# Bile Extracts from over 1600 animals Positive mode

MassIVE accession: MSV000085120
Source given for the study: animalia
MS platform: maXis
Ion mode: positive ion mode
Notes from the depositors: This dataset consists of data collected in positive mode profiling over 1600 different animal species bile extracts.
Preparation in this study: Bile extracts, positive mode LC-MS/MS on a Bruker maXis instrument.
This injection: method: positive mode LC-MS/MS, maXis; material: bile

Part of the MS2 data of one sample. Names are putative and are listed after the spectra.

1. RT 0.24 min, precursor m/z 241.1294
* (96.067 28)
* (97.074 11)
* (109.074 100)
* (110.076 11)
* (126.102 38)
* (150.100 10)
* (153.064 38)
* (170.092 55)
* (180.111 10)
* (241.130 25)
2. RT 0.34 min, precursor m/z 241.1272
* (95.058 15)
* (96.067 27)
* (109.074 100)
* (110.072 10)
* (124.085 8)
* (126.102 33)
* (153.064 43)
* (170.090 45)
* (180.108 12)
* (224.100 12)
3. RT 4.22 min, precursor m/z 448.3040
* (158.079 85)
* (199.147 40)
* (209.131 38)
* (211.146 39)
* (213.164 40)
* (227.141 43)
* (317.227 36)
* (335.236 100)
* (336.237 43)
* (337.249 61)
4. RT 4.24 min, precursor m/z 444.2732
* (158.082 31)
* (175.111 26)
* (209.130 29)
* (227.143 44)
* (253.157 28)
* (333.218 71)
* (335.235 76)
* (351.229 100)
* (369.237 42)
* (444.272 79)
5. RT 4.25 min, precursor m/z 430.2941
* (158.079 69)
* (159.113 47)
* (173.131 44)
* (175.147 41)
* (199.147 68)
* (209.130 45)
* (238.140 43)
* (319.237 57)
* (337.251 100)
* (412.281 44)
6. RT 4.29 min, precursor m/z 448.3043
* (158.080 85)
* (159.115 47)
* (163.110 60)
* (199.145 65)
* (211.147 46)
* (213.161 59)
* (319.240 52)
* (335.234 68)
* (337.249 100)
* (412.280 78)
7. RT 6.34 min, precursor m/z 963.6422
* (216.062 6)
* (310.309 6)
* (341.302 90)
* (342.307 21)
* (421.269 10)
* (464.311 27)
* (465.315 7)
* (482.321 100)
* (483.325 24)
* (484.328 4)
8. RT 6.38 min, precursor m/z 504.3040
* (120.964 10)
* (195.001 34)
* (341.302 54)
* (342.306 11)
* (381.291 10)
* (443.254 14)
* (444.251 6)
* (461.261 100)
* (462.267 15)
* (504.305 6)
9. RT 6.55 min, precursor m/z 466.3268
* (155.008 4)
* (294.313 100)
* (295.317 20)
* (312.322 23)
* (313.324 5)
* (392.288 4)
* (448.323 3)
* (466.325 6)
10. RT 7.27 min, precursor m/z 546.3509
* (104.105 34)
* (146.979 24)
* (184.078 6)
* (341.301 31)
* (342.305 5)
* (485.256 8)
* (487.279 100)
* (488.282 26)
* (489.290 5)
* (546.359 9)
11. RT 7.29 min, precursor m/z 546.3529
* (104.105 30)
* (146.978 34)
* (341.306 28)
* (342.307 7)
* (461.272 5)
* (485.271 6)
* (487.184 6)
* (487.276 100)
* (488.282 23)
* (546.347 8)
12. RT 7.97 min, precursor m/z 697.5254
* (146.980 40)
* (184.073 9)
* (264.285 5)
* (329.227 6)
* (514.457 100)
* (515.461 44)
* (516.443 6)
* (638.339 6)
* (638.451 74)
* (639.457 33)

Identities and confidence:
1 (241.1294): Level 2: Anserine | C10H16N4O3 | [M+H]+ | Cn1cncc1CC(NC(=O)CCN)C(=O)O
2 (241.1272): C10H16N4O3, [M+H]+: Anserine or an isomer (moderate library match). Cn1cncc1CC(NC(=O)CCN)C(=O)O
3 (448.3040): Ion formula C26H42NO5+; adduct and structure open. Confidence 0.99.
4 (444.2732): Ion formula C26H38NO5+; adduct and structure open. Confidence 0.97.
5 (430.2941): Ion formula C26H40NO4+; adduct and structure open. Class: Steroids and steroid derivatives.
6 (448.3043): Ion formula C26H42NO5+; adduct and structure open. Class: Steroids and steroid derivatives.
7 (963.6422): Peaks explained: 341.302 C21H41O3+, 310.309 C20H40NO+, 216.062 C5H15NO6P+. Ion formula C46H97N2O14P2+; adduct and structure open. Confidence 0.95.
8 (504.3040): Tentative: LPE 18:0 (C23H48NO7P, [M+Na]+). Branching and the place of the chain on the backbone are not determined.
9 (466.3268): C23H49NO6P+; most likely C23H48NO6P as [M+H]+. No structure assigned. Confidence 0.98.
Possible structures for C23H48NO6P [M+H]+ (probability): CCCCCCCCC=CCCCCCCCCNCCOP(=O)(O)OCC(O)CO (in silico), p=9%; not listed, p=91%
10 (546.3509): Assigned ions: 487.279 C23H45NaO7P+, 341.301 C21H41O3+, 146.979 C2H5NaO4P+, 104.105 C5H14NO+. [M+Na]+ of C26H54NO7P. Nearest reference: LPC 18:0; the fit is partial.
11 (546.3529): Neutral losses: C3H9N (trimethylamine) to 487.276. Characteristic ions: 104.105 choline. C26H54NO7P, [M+Na]+: LPC 18:0 or an isomer (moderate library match).
12 (697.5254): C37H75N2NaO6P+; most likely C37H75N2O6P as [M+Na]+. No structure assigned.
